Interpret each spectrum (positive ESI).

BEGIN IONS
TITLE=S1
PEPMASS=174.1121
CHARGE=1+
54.0344 8 C3H4N+
58.0651 14 C3H8N+
114.0914 22 C6H12NO+ loss of C2H4O2
174.1123 100 precursor
END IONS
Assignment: C8H16NO3+; most likely C8H15NO3 as [M+H]+. No structure assigned. Estimated probability 0.97. Elutes at 436 s. Energy setting: 50.

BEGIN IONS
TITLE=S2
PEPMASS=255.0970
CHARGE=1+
57.0336 9 C3H5O+
94.1157 6
106.0292 7 C6H4NO+
123.0551 100 C6H7N2O+
END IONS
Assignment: Nicotinamide riboside, NC(=O)c1ccc[n+](C2OC(CO)C(O)C2O)c1; C11H15N2O5, [M]+. No standard was run. Class: Organooxygen compounds. Estimated probability 0.93. Elutes at 436 s. Energy setting: 50.
Chance of each structure for C11H15N2O5 [M]+: 0.93 Nicotinamide riboside, NC(=O)c1ccc[n+](C2OC(CO)C(O)C2O)c1; 0.07 other

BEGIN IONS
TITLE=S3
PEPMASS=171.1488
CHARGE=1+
46.0651 100 C2H8N+
55.0543 59 C4H7+
68.9561 27
72.0445 94 C3H6NO+ loss of C6H13N
89.0710 70 C3H9N2O+ loss of C6H10
171.1496 62 precursor
END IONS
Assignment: C9H19N2O+; most likely C9H18N2O as [M+H]+. No structure assigned. Class: Organic carbonic acids and derivatives. Estimated probability 0.99. Elutes at 437 s. Energy setting: 50.
Chance of each structure for C9H18N2O [M+H]+: 0.31 3-Cyclohexyl-1,1-dimethylurea, CN(C)C(=O)NC1CCCCC1; 0.69 other

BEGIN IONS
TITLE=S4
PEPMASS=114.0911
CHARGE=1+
43.0177 10 C2H3O+ loss of C4H9N
44.0494 100 C2H6N+ loss of C4H6O
58.0652 9 C3H8N+ loss of C3H4O
70.0648 8 C4H8N+ loss of C2H4O
72.0810 30 C4H10N+ loss of C2H2O
74.0464 6
86.0713 10
97.0844 8
114.0911 39 precursor
END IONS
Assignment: The ion is C6H12NO+. Estimated probability 0.97. Elutes at 437 s. Energy setting: 50.

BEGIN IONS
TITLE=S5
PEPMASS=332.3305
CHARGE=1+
58.0650 40 C3H8N+
91.0541 100 C7H7+
240.2681 23 C16H34N+ loss of C7H8
332.3309 56 precursor
END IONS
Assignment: Benzyl-dimethyl-tetradecylammonium, CCCCCCCCCCCCCC[N+](C)(C)Cc1ccccc1 or a close isomer (C23H42N, [M]+). Estimated probability 0.97. Elutes at 438 s. Energy setting: 50.
Chance of each structure for C23H42N [M]+: 0.97 Benzyl-dimethyl-tetradecylammonium, CCCCCCCCCCCCCC[N+](C)(C)Cc1ccccc1; 0.03 other

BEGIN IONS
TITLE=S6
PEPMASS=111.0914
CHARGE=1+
42.0338 1 C2H4N+ loss of C4H7N
43.0541 1 C3H7+ loss of C3H4N2
70.0650 18 C4H8N+ loss of C2H3N
111.0915 100 precursor
END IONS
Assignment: The ion is C6H11N2+. Estimated probability 0.99. Elutes at 438 s. Energy setting: 50.

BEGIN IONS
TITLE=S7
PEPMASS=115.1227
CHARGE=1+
44.0495 4
55.0541 23 C4H7+ loss of C2H8N2
70.0652 13 C4H8N+ loss of C2H7N
72.0807 100 C4H10N+ loss of C2H5N
87.0919 3
94.1153 4
98.0968 4 C6H12N+ loss of NH3
115.1229 9 precursor
END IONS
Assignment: C6H15N2+; most likely C6H14N2 as [M+H]+. No structure assigned. Estimated probability 0.74. Elutes at 438 s. Energy setting: 50.
Chance of each structure for C6H14N2 [M+H]+: 0.05 2,4,5-trimethylimidazolidine, CC1NC(C)C(C)N1; 0.04 2-methyl-1,3-diazepane, CC1NCCCCN1; 0.04 N'-ethenylbutane-1,4-diamine, C=CNCCCCN; 0.03 2-(aziridin-1-yl)-2-methylpropan-1-amine, CC(C)(CN)N1CC1; 0.84 other

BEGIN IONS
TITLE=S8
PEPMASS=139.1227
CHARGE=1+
40.0499 3
42.0336 3 C2H4N+ loss of C6H11N
44.0493 3 C2H6N+ loss of C6H9N
70.0651 4 C4H8N+ loss of C4H7N
84.0809 3 C5H10N+ loss of C3H5N
92.1104 13
97.0760 4 C5H9N2+ loss of C3H6
98.0963 6 C6H12N+ loss of C2H3N
111.0918 13 C6H11N2+ loss of C2H4
121.0399 5
124.1000 3
139.1228 100 precursor
END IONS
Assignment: The ion is C8H15N2+. Estimated probability 1.00. Elutes at 438 s. Energy setting: 50.

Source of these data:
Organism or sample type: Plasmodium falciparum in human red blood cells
Mass spectrometer: Thermo Orbitrap Exploris 240
Dose: 41 µM
Strain: PfD7-GFP
Material: red blood cells
Time: 12 h
Health: infected
Sample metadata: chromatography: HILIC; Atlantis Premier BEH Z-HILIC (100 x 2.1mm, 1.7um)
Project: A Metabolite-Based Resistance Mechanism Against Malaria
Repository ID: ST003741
